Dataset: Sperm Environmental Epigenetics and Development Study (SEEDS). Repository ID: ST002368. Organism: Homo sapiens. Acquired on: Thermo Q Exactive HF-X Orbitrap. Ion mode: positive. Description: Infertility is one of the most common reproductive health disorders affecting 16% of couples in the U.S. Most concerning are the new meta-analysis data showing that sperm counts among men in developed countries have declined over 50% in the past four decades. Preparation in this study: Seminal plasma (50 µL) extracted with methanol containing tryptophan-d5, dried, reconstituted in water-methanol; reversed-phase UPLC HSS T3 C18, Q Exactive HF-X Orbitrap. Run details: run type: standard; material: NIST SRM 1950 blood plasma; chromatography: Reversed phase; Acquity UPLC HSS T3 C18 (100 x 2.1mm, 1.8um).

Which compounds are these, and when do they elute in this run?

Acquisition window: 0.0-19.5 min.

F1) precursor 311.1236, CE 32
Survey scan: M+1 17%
strong (>30%): 182.081 [C9H12NO3+] 165.055 [C9H9O3+ (*C(Cc1ccc(O)cc1)C(=O)O)] 136.076 [C8H10NO+ tyrosine immonium]
medium (5-30%): 84.044 [C4H6NO+] 311.124 [C14H19N2O6+ precursor] 123.044 [C7H7O2+] 147.044 [C9H7O2+] 130.050 [C5H8NO3+] 294.097 [C14H16NO6+] 202.087 [C12H12NO2+] 248.092 [C13H14NO4+] 119.049 [C8H7O+]
weak (<5%): 293.114
Interpretation: [M+H]+ of Glutamyltyrosine (C14H18N2O6); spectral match. NC(CCC(O)=NC(Cc1ccc(O)cc1)C(=O)O)C(=O)O. (Carboxylic acids and derivatives). Retention time: 3.79 min.

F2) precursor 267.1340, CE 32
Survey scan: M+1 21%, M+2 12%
strong (>30%): 74.060 [C3H8NO+] 166.086 [C9H12NO2+ (*NC(Cc1ccccc1)C(=O)O)] 120.081 [C8H10N+ phenylalanine immonium] 267.132 [C13H19N2O4+ precursor]
medium (5-30%): 221.128 [C12H17N2O2+] 249.123 [C13H17N2O3+] 56.049 [C3H6N+] 123.971
weak (<5%): 252.925
Interpretation: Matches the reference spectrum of H-Thr-Phe-OH. Formula C13H18N2O4, ion [M+H]+, structure c1ccc(CC(NC(=O)C(N)C(C)O)C(=O)O)cc1. Retention time: 4.65 min.

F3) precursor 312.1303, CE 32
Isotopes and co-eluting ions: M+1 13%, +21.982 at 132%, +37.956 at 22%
strong (>30%): 180.088 [C7H10N5O+]
medium (5-30%): 299.062
Interpretation: Composition C12H18N5O5+; not identified further. Retention time: 4.41 min.
Chance of each structure for C12H17N5O5 [M+H]+: N2,N2-Dimethylguanosine, CN(C)c1nc2c(ncn2C2OC(CO)C(O)C2O)c(=O)[nH]1 0.14 | other 0.86

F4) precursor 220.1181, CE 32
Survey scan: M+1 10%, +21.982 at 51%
strong (>30%): 90.055 [C3H8NO2+] 220.118 [C9H18NO5+ precursor] 202.108 [C9H16NO4+] 184.097 [C9H14NO3+]
medium (5-30%): 116.034 [C4H6NO3+ (*C(=O)NCCC(=O)O)] 124.076 [C7H10NO+] 98.024 [C4H4NO2+] 103.076 [C5H11O2+ (*C(O)C(C)(C)CO)] 85.065 [C5H9O+] 142.087 [C7H12NO2+] 72.045 [C3H6NO+]
weak (<5%): 95.049 [C6H7O+] 160.096 [C7H14NO3+ (*CNC(=O)C(O)C(C)(C)CO)] 166.086 [C9H12NO2+] 174.112 [C8H16NO3+] 69.070 [C5H9+] 57.070 [C4H9+] 156.102 [C8H14NO2+]
Interpretation: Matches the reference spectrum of pantothenic acid. Formula C9H17NO5, ion [M+H]+, structure CC(C)(CO)C(O)C(=O)NCCC(=O)O. Retention time: 4.18 min.

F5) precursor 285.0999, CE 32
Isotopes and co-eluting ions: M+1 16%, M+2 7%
strong (>30%): 226.026 [C11H9KNO2+] 285.099 [C14H18KN2O2+ precursor]
medium (5-30%): 198.031
weak (<5%): 84.960 268.978 226.078 225.974 256.883 235.862
Interpretation: Composition C14H18KN2O2+; not identified further. This ion alone may not settle the call. Retention time: 4.80 min.

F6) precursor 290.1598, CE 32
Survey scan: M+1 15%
strong (>30%): 290.160 [C13H24NO6+ precursor] 85.029 [C4H5O2+]
medium (5-30%): 129.055 [C6H9O3+] 231.085 213.076 [C10H13O5+] 101.060 [C5H9O2+] 218.869 60.081 [C3H10N+]
weak (<5%): 234.903 259.889
Interpretation: CAR 6:1;O2, C13H23NO6, [M+H]+; acylcarnitine by its class-specific fragments. Retention time: 3.69 min.

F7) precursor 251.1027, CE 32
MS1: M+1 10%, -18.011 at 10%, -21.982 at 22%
strong (>30%): 146.060 [C9H8NO+]
medium (5-30%): 206.980 236.992 203.082 [C11H11N2O2+] 188.970 218.980 119.061 [C7H7N2+] 157.076 [C10H9N2+] 251.106 [C12H15N2O4+ precursor] 130.065 [C9H8N+] 219.077 [C11H11N2O3+]
weak (<5%): 204.090 147.056 [C8H7N2O+] 148.064 175.089 120.068 133.052 108.046
Interpretation: Tentative composition C12H15N2O4+. Retention time: 4.50 min.

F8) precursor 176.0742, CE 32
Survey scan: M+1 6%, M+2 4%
strong (>30%): 159.048 [C7H11O2S+] 72.081 [C4H10N+] 176.074 [C7H14NO2S+ precursor] 130.069 [C6H12NS+] 84.960
medium (5-30%): 87.027 [C4H7S+] 118.955 147.957 86.990 [C3H3OS+] 105.001 [C3H5O2S+] 130.954 161.973 58.995 [C2H3S+] 113.042 [C6H9S+] 130.979 132.995 76.022 [C2H6NS+] 133.942
Interpretation: Ion C7H14NO2S+, likely [M+H]+ of C7H13NO2S; structure open. Likely class: Carboxylic acids and derivatives. Retention time: 4.60 min.
Chance of each structure for C7H13NO2S [M+H]+: 2-propyl-1,3-thiazolidine-4-carboxylic acid, CCCC1NC(C(=O)O)CS1 0.06 | 2-propan-2-yl-1,3-thiazolidine-4-carboxylic acid, CC(C)C1NC(C(=O)O)CS1 0.05 | other 0.89

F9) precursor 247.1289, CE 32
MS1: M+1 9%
strong (>30%): 201.124 [C9H17N2O3+] 86.096 [C5H12N+] 132.102 [C6H14NO2+] 247.131 [C10H19N2O5+ precursor]
medium (5-30%): 70.029 [C3H4NO+] 74.024 [C2H4NO2+] 155.118 [C8H15N2O+] 215.089 184.914 88.039 [C3H6NO2+] 229.121 84.960 158.928 232.927
weak (<5%): 186.925 214.919 201.081 183.913
Interpretation: Ion C10H19N2O5+, likely [M+H]+ of C10H18N2O5; structure open. Retention time: 4.46 min.
Chance of each structure for C10H18N2O5 [M+H]+: beta-Aspartylleucine, CC(C)CC(NC(=O)CC(N)C(=O)O)C(=O)O 0.43 | Asp-Ile, CCC(C)C(NC(=O)C(N)CC(=O)O)C(=O)O 0.03 | other 0.54

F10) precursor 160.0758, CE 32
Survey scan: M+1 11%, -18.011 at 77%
strong (>30%): 160.076 [C10H10NO+ precursor] 118.065 [C8H8N+] 132.081 [C9H10N+] 133.084
medium (5-30%): 84.960 131.070 143.069 142.065 [C10H8N+]
weak (<5%): 145.967 83.930 96.938 127.957 117.058 51.940 130.066 [C9H8N+] 145.998 67.935 132.044 [C8H6NO+]
Interpretation: Composition C10H10NO+; not identified further. This ion alone may not settle the call. Retention time: 4.49 min.

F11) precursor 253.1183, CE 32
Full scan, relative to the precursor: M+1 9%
strong (>30%): 148.112 [C10H14N+] 166.087 [C9H12NO2+]
medium (5-30%): 120.081 [C8H10N+] 84.081 [C5H10N+] 253.116 [C12H17N2O4+ precursor] 60.045 [C2H6NO+] 84.960 208.979 207.113 [C11H15N2O2+] 192.101 82.064 [C5H8N+]
weak (<5%): 185.077 238.943 220.981 98.985 98.095
Interpretation: Composition C12H17N2O4+; not identified further. Retention time: 4.28 min.

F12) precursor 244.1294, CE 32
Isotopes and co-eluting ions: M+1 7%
strong (>30%): 114.066 [C4H8N3O+]
medium (5-30%): 229.931 185.912 244.128 [C10H18N3O4+ precursor] 230.003
weak (<5%): 181.916 183.912 163.902 84.960 218.868 136.905 215.960 190.004
Interpretation: Composition C10H18N3O4+; not identified further. This ion alone may not settle the call. Retention time: 3.89 min.

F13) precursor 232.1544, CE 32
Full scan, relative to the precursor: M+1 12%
strong (>30%): 85.028 [C4H5O2+] 232.154 [C11H22NO4+ precursor]
medium (5-30%): 173.081 [C8H13O4+] 183.912 60.081 [C3H10N+]
weak (<5%): 144.102 217.953 201.923 199.943
Interpretation: acylcarnitine; CAR 4:0; C11H21NO4; [M+H]+. Retention time: 3.64 min.

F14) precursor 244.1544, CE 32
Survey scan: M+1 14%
strong (>30%): 85.028 [C4H5O2+] 244.155 [C12H22NO4+ precursor] 185.081 [C9H13O4+]
medium (5-30%): 83.049 [C5H7O+] 101.060 [C5H9O2+] 185.911 60.081 [C3H10N+]
weak (<5%): 229.931 144.102 [C7H14NO2+] 164.900 181.915 230.005 182.914 135.904
Interpretation: [M]+ of CAR 5:1, C12H22NO4; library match, given at the level the spectrum supports. Double-bond position and branching are not determined. Retention time: 4.67 min.

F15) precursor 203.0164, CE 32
strong (>30%): 189.001 [C4H6NaO7+] 129.139 203.016 [C5H8NaO7+ precursor] 112.112 170.990 [C4H4NaO6+] 84.960
medium (5-30%): 185.007 [C5H6NaO6+] 174.985 [C3H4NaO7+] 144.998 173.002 161.010 154.995 [C4H4NaO5+] 188.961 140.980 [C3H2NaO5+] 156.977 175.029 102.970
weak (<5%): 98.975
Interpretation: Composition C5H8NaO7+; not identified further. Retention time: 4.09 min.
Chance of each structure for C5H8O7 [M+Na]+: arabinaric acid, O=C(O)C(O)C(O)C(O)C(=O)O 0.30 | COOC(C(=O)O)C(O)C(=O)O (in silico) 0.04 | 2,3-dihydroxy-4-methylperoxy-4-oxobutanoic acid, COOC(=O)C(O)C(O)C(=O)O 0.03 | COC(O)(C(=O)O)C(O)C(=O)O (in silico) 0.03 | other 0.60

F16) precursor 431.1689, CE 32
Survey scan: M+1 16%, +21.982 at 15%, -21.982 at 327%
strong (>30%): 227.079 [C11H12N2NaO2+]
weak (<5%): 210.053 [C11H9NNaO2+] 130.066 [C9H8N+] 415.859 96.007 123.934 224.860 248.834 98.088
Interpretation: Composition C22H24N4NaO4+; not identified further. Retention time: 4.48 min.

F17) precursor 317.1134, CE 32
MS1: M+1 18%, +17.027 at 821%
strong (>30%): 144.081 [C10H10N+] 170.060 [C11H8NO+] 130.066 [C9H8N+] 317.114 [C16H17N2O5+ precursor] 84.045 [C4H6NO+]
medium (5-30%): 102.055 [C4H8NO2+] 299.105 160.077 275.104 [C14H15N2O4+]
weak (<5%): 170.092 188.074 85.029 142.065 108.101 56.995
Interpretation: Composition C16H17N2O5+; not identified further. Likely class: Carboxylic acids and derivatives. Retention time: 4.35 min.

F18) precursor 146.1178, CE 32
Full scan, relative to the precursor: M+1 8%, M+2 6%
strong (>30%): 100.112 [C6H14N+]
weak (<5%): 118.066 83.085 146.118 [C7H16NO2+ precursor] 84.960
Interpretation: Composition C7H16NO2+; not identified further. Likely class: Carboxylic acids and derivatives. Retention time: 4.30 min.

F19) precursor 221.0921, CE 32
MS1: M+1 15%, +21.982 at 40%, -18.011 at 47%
strong (>30%): 175.087 [C10H11N2O+] 221.092 [C11H13N2O3+ precursor]
medium (5-30%): 158.060 [C10H8NO+] 130.065 [C9H8N+] 157.077 [C10H9N2+] 84.960 132.044 [C8H6NO+]
weak (<5%): 204.066 [C11H10NO3+] 147.064 203.023 161.012 90.977
Interpretation: Ion C11H13N2O3+, likely [M+H]+ of C11H12N2O3; structure open. Likely class: Indoles and derivatives. Retention time: 4.50 min.
Chance of each structure for C11H12N2O3 [M+H]+: Oxindolylalanine, NC(CC1C(=O)Nc2ccccc21)C(=O)O 0.38 | O=C(O)C1CC2c3ccccc3NOC2N1 0.04 | 2-(3-amino-2-oxo-3,4-dihydro-1H-quinolin-4-yl)acetic acid, NC1C(=O)Nc2ccccc2C1CC(=O)O 0.04 | O=C(O)C1CC2(O)c3ccccc3NC2N1 0.03 | other 0.51

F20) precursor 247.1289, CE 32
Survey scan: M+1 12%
strong (>30%): 132.102 [C6H14NO2+] 201.124 [C9H17N2O3+] 86.097 [C5H12N+] 88.039 [C3H6NO2+] 212.092 [C10H14NO4+] 141.102 [C7H13N2O+] 166.086 [C9H12NO2+]
medium (5-30%): 187.108 [C8H15N2O3+] 184.912 229.118 [C10H17N2O4+] 183.111 232.925 84.959 232.970 215.089 183.912 158.927 110.024 [C5H4NO2+]
Interpretation: Level 3: C10H18N2O5 | [M+H]+ | aspartylleucine or isomer | OC(=O)C(CC(C)C)NC(=O)C(N)CC(=O)O. Class: Carboxylic acids and derivatives. Retention time: 3.95 min.

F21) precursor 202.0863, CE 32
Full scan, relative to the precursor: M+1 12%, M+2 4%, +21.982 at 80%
strong (>30%): 184.076 [C12H10NO+] 202.086 [C12H12NO2+ precursor]
medium (5-30%): 156.081 [C11H10N+]
weak (<5%): 160.015 174.051
Interpretation: Level 4: C12H11NO2 | [M+H]+. Retention time: 4.75 min.

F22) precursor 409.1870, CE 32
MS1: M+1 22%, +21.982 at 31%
strong (>30%): 188.071 [C11H10NO2+] 205.097 [C11H13N2O2+]
medium (5-30%): 146.060 [C9H8NO+]
weak (<5%): 144.081 [C10H10N+] 159.091
Interpretation: Composition C22H25N4O4+; not identified further. Likely class: Indoles and derivatives. Retention time: 4.48 min.
Chance of each structure for C11H12N2O2 [2M+H]+: Tryptophan, NC(Cc1c[nH]c2ccccc12)C(=O)O 0.30 | other 0.70

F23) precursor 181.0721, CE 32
strong (>30%): 181.072 [C7H9N4O2+ precursor]
medium (5-30%): 138.066 [C6H8N3O+]
weak (<5%): 137.082 [C6H9N4+] 84.960 163.062 [C7H7N4O+] 135.066 [C6H7N4+] 110.072 [C5H8N3+] 108.056 [C5H6N3+] 105.935 149.961 139.019 121.009 96.056 [C4H6N3+] 149.025
Interpretation: [M+H]+ of Theobromine (C7H8N4O2); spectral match. Cn1cnc2c1c(O)nc(=O)n2C. (Organoheterocyclic compounds > Imidazopyrimidines). Retention time: 4.28 min.

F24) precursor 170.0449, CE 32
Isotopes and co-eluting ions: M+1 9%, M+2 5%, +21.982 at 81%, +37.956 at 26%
strong (>30%): 95.013 [C5H3O2+ (*C(=O)c1ccco1)] 124.039 [C6H6NO2+]
medium (5-30%): 157.018 152.035 [C7H6NO3+]
weak (<5%): 109.960 170.047 [C7H8NO4+ precursor] 107.945 108.959 124.018
Interpretation: Best structure, with high confidence: N-(2-furoyl)glycine, O=C(O)CNC(=O)c1ccco1 (C7H7NO4, [M+H]+). Likely class: Carboxylic acids and derivatives. Retention time: 3.69 min.
Chance of each structure for C7H7NO4 [M+H]+: N-(2-furoyl)glycine, O=C(O)CNC(=O)c1ccco1 0.94 | other 0.06

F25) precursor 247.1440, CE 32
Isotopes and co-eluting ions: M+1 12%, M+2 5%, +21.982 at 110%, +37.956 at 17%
strong (>30%): 188.071 [C11H10NO2+] 146.060 [C9H8NO+]
medium (5-30%): 60.081 [C3H10N+ protonated trimethylamine] 144.081 [C10H10N+] 247.145 [C14H19N2O2+ precursor]
weak (<5%): 118.064 [C8H8N+ (*c1c[nH]c2ccccc12)] 170.060 [C11H8NO+]
Interpretation: Putatively Hypaphorine (C14H18N2O2, [M+H]+): C[N+](C)(C)C(Cc1c[nH]c2ccccc12)C(=O)[O-]. Retention time: 4.78 min.
